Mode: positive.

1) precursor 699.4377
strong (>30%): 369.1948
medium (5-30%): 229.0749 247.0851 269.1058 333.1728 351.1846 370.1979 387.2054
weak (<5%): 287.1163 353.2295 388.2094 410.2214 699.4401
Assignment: No annotation. Retention time: 228 s.

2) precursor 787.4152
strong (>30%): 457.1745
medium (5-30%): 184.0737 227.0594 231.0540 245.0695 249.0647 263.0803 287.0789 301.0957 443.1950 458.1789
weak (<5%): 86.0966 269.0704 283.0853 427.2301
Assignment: No confident match or formula. Retention time: 228 s.

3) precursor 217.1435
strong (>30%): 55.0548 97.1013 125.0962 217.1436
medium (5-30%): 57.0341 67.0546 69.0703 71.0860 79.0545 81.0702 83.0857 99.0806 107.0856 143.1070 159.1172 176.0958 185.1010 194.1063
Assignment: The ion is C11H21O4+. Retention time: 228 s.
Assigned peaks: 55.0548 C4H7+ loss of C7H14O4; 57.0341 C3H5O+ loss of C8H16O3; 67.0546 C5H7+ loss of C6H14O4; 69.0703 C5H9+ loss of C6H12O4; 71.0860 C5H11+ loss of C6H10O4; 79.0545 C6H7+ loss of C5H14O4; 81.0702 C6H9+ loss of C5H12O4; 83.0857 C6H11+ loss of C5H10O4; 97.1013 C7H13+ loss of C4H8O4; 99.0806 C6H11O+ loss of C5H10O3; 107.0856 C8H11+ loss of C3H10O4; 143.1070 C8H15O2+ loss of C3H6O2; 217.1436 C11H21O4+ (precursor)

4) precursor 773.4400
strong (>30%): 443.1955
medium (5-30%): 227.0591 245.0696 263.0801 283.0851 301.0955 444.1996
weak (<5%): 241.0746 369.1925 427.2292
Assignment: Not annotated. Retention time: 229 s.

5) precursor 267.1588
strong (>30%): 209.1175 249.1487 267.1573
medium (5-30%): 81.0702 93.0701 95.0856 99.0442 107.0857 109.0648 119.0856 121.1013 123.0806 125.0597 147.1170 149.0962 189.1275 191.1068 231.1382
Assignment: Unassigned. Retention time: 229 s.

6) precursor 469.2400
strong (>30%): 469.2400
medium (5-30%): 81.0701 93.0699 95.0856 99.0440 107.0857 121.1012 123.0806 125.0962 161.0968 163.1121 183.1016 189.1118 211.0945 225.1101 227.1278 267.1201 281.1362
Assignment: Likely formula C22H38O9 ([M+Na]+, ion C22H38NaO9+). Retention time: 230 s.
Assigned peaks: 81.0701 C6H9+; 93.0699 C7H9+; 95.0856 C7H11+; 99.0440 C5H7O2+; 107.0857 C8H11+; 161.0968 C11H13O+; 163.1121 C11H15O+; 183.1016 C10H15O3+; 189.1118 C9H17O4+; 211.0945 C9H16NaO4+; 225.1101 C10H18NaO4+; 227.1278 C12H19O4+; 267.1201 C12H20NaO5+; 281.1362 C13H22NaO5+ loss of C9H16O4; 469.2400 C22H38NaO9+ (precursor)

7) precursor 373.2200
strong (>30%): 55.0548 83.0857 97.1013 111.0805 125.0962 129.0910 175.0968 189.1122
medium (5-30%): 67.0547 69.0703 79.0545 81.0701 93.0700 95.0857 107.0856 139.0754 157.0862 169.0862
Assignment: Tentative composition C19H33O7+. Retention time: 231 s.
Assigned peaks: 55.0548 C4H7+; 67.0547 C5H7+; 69.0703 C5H9+; 79.0545 C6H7+; 81.0701 C6H9+; 83.0857 C6H11+; 93.0700 C7H9+; 95.0857 C7H11+; 97.1013 C7H13+; 107.0856 C8H11+; 111.0805 C7H11O+; 129.0910 C7H13O2+; 139.0754 C8H11O2+; 157.0862 C8H13O3+; 169.0862 C9H13O3+; 175.0968 C8H15O4+ loss of C11H18O3; 189.1122 C9H17O4+ loss of C10H16O3

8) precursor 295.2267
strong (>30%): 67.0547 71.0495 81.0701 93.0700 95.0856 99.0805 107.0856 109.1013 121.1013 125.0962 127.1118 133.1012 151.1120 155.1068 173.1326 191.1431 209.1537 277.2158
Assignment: The ion is C18H31O3+. Retention time: 232 s.
Assigned peaks: 67.0547 C5H7+; 71.0495 C4H7O+; 81.0701 C6H9+; 93.0700 C7H9+; 95.0856 C7H11+; 99.0805 C6H11O+ loss of C12H20O2; 107.0856 C8H11+ loss of C10H20O3; 109.1013 C8H13+ loss of C10H18O3; 127.1118 C8H15O+ loss of C10H16O2; 151.1120 C10H15O+ loss of C8H16O2; 155.1068 C9H15O2+ loss of C9H16O; 191.1431 C13H19O+ loss of C5H12O2; 209.1537 C13H21O2+ loss of C5H10O; 277.2158 C18H29O2+ loss of H2O

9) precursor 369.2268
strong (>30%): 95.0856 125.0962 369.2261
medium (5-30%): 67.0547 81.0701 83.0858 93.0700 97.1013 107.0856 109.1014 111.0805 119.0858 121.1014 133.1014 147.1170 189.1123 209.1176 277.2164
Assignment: The ion is C20H33O6+. This ion alone may not settle the call. Retention time: 232 s.
Assigned peaks: 67.0547 C5H7+; 81.0701 C6H9+; 83.0858 C6H11+; 93.0700 C7H9+; 95.0856 C7H11+; 97.1013 C7H13+; 107.0856 C8H11+; 109.1014 C8H13+; 111.0805 C7H11O+; 119.0858 C9H11+; 147.1170 C11H15+; 189.1123 C9H17O4+ loss of C11H16O2; 209.1176 C12H17O3+ loss of C8H16O3; 277.2164 C18H29O2+ loss of C2H4O4; 369.2261 C20H33O6+ (precursor)

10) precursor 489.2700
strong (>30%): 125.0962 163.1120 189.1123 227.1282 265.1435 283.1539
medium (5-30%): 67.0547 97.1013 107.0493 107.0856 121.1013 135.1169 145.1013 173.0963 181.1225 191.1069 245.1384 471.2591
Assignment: The ion is C24H41O10+. Retention time: 234 s.
Assigned peaks: 67.0547 C5H7+; 97.1013 C7H13+; 107.0493 C7H7O+; 107.0856 C8H11+; 135.1169 C10H15+; 145.1013 C11H13+; 163.1120 C11H15O+; 173.0963 C12H13O+; 181.1225 C11H17O2+; 189.1123 C9H17O4+; 191.1069 C12H15O2+; 227.1282 C12H19O4+; 245.1384 C12H21O5+; 265.1435 C15H21O4+; 283.1539 C15H23O5+; 471.2591 C24H39O9+ loss of H2O

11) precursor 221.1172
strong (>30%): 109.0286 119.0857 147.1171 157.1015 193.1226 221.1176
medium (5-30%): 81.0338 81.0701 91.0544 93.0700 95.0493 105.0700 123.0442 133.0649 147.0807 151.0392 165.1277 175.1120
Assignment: The ion is C13H17O3+. Retention time: 235 s.
Assigned peaks: 81.0338 C5H5O+ loss of C8H12O2; 81.0701 C6H9+ loss of C7H8O3; 91.0544 C7H7+ loss of C6H10O3; 93.0700 C7H9+ loss of C6H8O3; 95.0493 C6H7O+ loss of C7H10O2; 105.0700 C8H9+ loss of C5H8O3; 109.0286 C6H5O2+ loss of C7H12O; 119.0857 C9H11+ loss of C4H6O3; 123.0442 C7H7O2+ loss of C6H10O; 133.0649 C9H9O+ loss of C4H8O2; 147.0807 C10H11O+ loss of C3H6O2; 147.1171 C11H15+ loss of C2H2O3; 151.0392 C8H7O3+ loss of C5H10; 157.1015 C12H13+ loss of CH2O2 + H2O; 165.1277 C11H17O+ loss of C2O2; 175.1120 C12H15O+ loss of CH2O2; 193.1226 C12H17O2+ loss of CO; 221.1176 C13H17O3+ (precursor)
Possible structures for C13H18O4 [M+H-H2O]+ (probability): 8-(5-formylfuran-2-yl)octanoic acid, O=Cc1ccc(CCCCCCCC(=O)O)o1: 37%; not listed: 63%

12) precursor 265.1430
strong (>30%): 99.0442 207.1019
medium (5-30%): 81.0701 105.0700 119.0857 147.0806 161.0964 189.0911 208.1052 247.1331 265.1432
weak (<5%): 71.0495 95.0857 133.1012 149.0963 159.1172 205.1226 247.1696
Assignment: The ion is C15H21O4+. Retention time: 236 s.
Assigned peaks: 71.0495 C4H7O+ loss of C11H14O3; 81.0701 C6H9+ loss of C9H12O4; 95.0857 C7H11+ loss of C8H10O4; 99.0442 C5H7O2+ loss of C10H14O2; 105.0700 C8H9+ loss of C7H12O4; 119.0857 C9H11+ loss of C6H10O4; 147.0806 C10H11O+ loss of C5H10O3; 149.0963 C10H13O+ loss of C5H8O3; 159.1172 C12H15+ loss of C3H6O4; 161.0964 C11H13O+ loss of C4H8O3; 189.0911 C12H13O2+ loss of C3H8O2; 205.1226 C13H17O2+ loss of C2H4O2; 207.1019 C12H15O3+ loss of C3H6O; 247.1331 C15H19O3+ loss of H2O; 265.1432 C15H21O4+ (precursor)

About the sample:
Species: Homo sapiens
Mass spectrometer: Q Exactive
Extract: ethanol-water (9:1)
Material: vagina
Method: C18 positive ESI, Q Exactive
Clinical group: healthy
Project: Amerindians UrbanizationGradient
